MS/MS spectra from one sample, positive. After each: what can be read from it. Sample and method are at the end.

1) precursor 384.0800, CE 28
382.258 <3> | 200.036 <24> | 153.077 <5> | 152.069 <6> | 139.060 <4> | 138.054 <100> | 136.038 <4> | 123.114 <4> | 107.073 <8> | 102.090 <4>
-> [M+H]+, C16H15F2N3O4S, COc1ccnc(CS(=O)c2nc3ccc(OC(F)F)cc3[nH]2)c1OC, Pantoprazole [level 2]. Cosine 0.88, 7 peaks. Elutes at 6.7 min.

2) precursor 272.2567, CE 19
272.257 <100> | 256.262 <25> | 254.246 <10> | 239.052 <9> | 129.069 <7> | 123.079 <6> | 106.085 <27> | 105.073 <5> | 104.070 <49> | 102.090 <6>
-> Ion formula C16H34NO2+; adduct and structure open. Elutes at 6.8 min.
Structure candidates for C16H33NO2 [M+H]+, most likely first: 2-(Dodecyldimethylammonio)acetate, CCCCCCCCCCCC[N+](C)(C)CC(=O)[O-]: 0.10 | not listed: 0.90

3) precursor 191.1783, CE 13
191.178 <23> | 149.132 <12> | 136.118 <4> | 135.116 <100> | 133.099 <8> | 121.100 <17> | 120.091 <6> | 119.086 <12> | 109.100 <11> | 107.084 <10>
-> Ion formula C14H23+; adduct and structure open. Elutes at 6.8 min.

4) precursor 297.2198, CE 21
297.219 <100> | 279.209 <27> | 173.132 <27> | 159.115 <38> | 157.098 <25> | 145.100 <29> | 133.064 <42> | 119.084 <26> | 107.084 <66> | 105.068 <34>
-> Ion formula C21H29O+; adduct and structure open. Elutes at 7.1 min.

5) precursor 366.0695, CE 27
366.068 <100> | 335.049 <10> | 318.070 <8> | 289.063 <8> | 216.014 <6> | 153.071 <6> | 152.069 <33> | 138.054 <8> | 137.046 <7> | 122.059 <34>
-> Best ion formula, uncertain: C16H14F2N3O3S+. Elutes at 7.3 min.

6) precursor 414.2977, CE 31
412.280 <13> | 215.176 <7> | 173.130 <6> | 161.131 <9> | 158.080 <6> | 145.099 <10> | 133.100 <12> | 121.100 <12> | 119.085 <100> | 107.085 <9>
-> Ion formula C26H40NO3+; adduct and structure open. Elutes at 7.6 min.

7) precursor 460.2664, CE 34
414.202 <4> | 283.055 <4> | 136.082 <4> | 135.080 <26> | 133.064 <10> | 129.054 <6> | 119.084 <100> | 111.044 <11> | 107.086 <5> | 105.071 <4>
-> Ion formula C26H38NO6+; adduct and structure open. Elutes at 7.6 min.

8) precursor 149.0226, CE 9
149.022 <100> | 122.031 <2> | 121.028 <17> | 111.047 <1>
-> Ion formula C8H5O3+; adduct and structure open. Possibly formed in the source. Elutes at 7.8 min.

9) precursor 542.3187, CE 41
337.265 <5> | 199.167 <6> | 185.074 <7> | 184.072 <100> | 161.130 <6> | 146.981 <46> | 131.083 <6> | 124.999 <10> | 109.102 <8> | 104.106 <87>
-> Ion formula C26H50NNaO7P+; adduct and structure open. Elutes at 8.5 min.

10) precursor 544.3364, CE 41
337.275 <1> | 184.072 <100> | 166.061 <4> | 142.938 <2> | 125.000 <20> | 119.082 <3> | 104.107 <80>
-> [M+H]+ of LPC 20:4, C28H50NO7P (rule-based lipid annotation). Elutes at 8.7 min.

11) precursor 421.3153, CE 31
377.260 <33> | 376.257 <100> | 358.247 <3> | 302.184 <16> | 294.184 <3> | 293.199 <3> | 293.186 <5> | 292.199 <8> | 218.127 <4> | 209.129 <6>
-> No confident match or formula. Elutes at 8.7 min.

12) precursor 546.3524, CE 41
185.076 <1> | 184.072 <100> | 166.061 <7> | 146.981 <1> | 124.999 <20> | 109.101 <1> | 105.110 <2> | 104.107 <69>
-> Fragments are those of a lysophosphatidylcholine. Mass fits LPC 20:3, C28H52NO7P, as [M+H]+. Elutes at 9.1 min.

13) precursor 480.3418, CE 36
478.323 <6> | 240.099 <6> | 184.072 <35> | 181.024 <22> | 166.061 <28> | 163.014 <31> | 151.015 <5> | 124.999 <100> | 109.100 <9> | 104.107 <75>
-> Ion C24H51NO6P+, likely [M+H]+ of C24H50NO6P; structure open. Class: Glycerophospholipids. Elutes at 9.1 min.

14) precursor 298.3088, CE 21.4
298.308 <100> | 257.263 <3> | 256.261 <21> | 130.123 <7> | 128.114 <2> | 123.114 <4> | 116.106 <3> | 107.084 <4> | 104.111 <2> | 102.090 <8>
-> Ion formula C19H40NO+; adduct and structure open. Elutes at 9.2 min.
Structure candidates for C19H39NO [M+H]+, most likely first: Hexadecanoic acid propylamide, CCCCCCCCCCCCCCCC(=O)NCCC: 0.31 | Palmitoylisopropylamide, CCCCCCCCCCCCCCCC(=O)NC(C)C: 0.03 | not listed: 0.66

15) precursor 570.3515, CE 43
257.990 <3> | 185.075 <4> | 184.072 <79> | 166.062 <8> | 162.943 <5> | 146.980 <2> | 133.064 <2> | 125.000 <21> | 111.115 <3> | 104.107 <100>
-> Ion C30H53NO7P+, likely [M+H]+ of C30H52NO7P; structure open. Elutes at 9.3 min.

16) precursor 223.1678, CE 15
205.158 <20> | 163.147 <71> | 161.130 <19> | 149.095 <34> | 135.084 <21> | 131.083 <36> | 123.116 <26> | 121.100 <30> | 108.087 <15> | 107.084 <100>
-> Ion formula C14H23O2+; adduct and structure open. Elutes at 9.8 min.

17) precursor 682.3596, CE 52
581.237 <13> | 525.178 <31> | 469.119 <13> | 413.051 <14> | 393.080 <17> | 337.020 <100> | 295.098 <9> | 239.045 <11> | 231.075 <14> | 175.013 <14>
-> Formula C34H45F2N9O4 ([M+H]+), rings plus double bonds: 16. No structure assigned. Elutes at 10.2 min.

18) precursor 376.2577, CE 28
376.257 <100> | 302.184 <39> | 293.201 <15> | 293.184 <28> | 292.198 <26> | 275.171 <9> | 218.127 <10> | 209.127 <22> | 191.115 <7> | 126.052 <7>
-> Ion C21H34N3O3+, likely [M+H]+ of C21H33N3O3; structure open. Class: Benzene and substituted derivatives. Elutes at 10.2 min.
Structure candidates for C21H33N3O3 [M+H]+, most likely first: CC(C)(C)C(=O)Nc1cc(NC(=O)C(C)(C)C)cc(NC(=O)C(C)(C)C)c1: 0.62 | not listed: 0.38

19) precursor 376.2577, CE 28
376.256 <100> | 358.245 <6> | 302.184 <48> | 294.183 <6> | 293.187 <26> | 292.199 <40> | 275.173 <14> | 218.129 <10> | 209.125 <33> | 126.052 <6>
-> Ion C21H34N3O3+, likely [M+H]+ of C21H33N3O3; structure open. Class: Benzene and substituted derivatives. Elutes at 10.6 min.
Structure candidates for C21H33N3O3 [M+H]+, most likely first: CC(C)(C)C(=O)Nc1cc(NC(=O)C(C)(C)C)cc(NC(=O)C(C)(C)C)c1: 0.62 | not listed: 0.38

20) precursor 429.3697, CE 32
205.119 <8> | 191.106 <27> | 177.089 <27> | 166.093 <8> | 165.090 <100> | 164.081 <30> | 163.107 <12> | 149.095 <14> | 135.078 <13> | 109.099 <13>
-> Ion formula C29H49O2+; adduct and structure open. Elutes at 10.9 min.

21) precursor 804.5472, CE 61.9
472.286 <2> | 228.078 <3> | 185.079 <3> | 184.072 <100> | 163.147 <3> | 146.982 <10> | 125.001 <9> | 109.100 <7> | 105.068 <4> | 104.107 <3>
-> Lipid PC 38:7 (C46H78NO8P, [M+H]+); chains and positions are not fixed. Elutes at 10.9 min.

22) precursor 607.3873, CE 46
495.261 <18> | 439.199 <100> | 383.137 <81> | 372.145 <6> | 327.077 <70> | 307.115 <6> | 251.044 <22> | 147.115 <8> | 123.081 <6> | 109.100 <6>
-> Ion C38H56O4P+, likely [M+H]+ of C38H55O4P; structure open. Class: Organic phosphoric acids and derivatives. Elutes at 10.9 min.
Structure candidates for C38H55O4P [M+H]+, most likely first: CC(C)(C)c1ccc(OP(=O)(Oc2ccc(C(C)(C)C)cc2C(C)(C)C)Oc2ccc(C(C)(C)C)cc2C(C)(C)C)cc1 (in silico): 0.16 | (2-tert-butylphenyl) bis(2,4-ditert-butylphenyl) phosphate, CC(C)(C)c1ccc(OP(=O)(Oc2ccccc2C(C)(C)C)Oc2ccc(C(C)(C)C)cc2C(C)(C)C)c(C(C)(C)C)c1: 0.05 | not listed: 0.79

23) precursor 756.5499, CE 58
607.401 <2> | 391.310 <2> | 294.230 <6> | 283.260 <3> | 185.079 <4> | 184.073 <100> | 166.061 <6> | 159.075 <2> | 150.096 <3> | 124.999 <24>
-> PC 34:3, C42H78NO8P, [M+H]+; phosphatidylcholine by its class-specific fragments. Elutes at 11.0 min.

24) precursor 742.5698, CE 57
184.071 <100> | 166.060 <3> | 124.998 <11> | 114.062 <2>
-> Ion C42H81NO7P+, likely [M+H]+ of C42H80NO7P; structure open. Class: Glycerophospholipids. Elutes at 11.2 min.

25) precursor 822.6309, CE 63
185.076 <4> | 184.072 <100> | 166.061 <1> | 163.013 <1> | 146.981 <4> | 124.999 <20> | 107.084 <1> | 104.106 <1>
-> Ion C48H89NO7P+, likely [M+H]+ of C48H88NO7P; structure open. Elutes at 11.4 min.

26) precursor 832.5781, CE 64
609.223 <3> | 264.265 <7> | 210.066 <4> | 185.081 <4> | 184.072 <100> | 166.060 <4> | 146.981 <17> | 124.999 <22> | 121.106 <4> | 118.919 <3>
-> Ion formula C46H84NNaO8P+; adduct and structure open. Class: Glycerophospholipids. This ion alone may not settle the call. Elutes at 11.5 min.

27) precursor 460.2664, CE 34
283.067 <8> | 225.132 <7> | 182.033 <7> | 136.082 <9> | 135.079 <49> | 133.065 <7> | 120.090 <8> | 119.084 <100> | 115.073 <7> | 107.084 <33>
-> Ion formula C26H38NO6+; adduct and structure open. Elutes at 12.4 min.

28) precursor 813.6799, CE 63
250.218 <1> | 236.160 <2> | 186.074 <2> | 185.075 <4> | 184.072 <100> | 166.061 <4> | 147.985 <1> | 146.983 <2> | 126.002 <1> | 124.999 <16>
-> Lipid SM 42:2;O2 (C47H93N2O6P, [M+H]+); chains and positions are not fixed. Elutes at 12.5 min.

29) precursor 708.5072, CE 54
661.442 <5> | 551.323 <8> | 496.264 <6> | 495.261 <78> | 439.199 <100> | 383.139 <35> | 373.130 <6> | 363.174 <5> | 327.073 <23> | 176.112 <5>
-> Unassigned. Elutes at 12.7 min.

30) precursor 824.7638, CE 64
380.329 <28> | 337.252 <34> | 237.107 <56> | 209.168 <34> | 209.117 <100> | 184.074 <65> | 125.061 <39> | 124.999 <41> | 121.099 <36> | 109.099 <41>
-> No annotation. Elutes at 13.3 min.

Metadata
Organism or sample type: Homo sapiens
MS platform: Agilent 6550 QTOF
Material: follicular fluid
Method: RPLC positive mode
Sample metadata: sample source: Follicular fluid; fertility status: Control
Project: Dysregulated Follicular Fluid Metabolism in Women with Unexplained Infertility
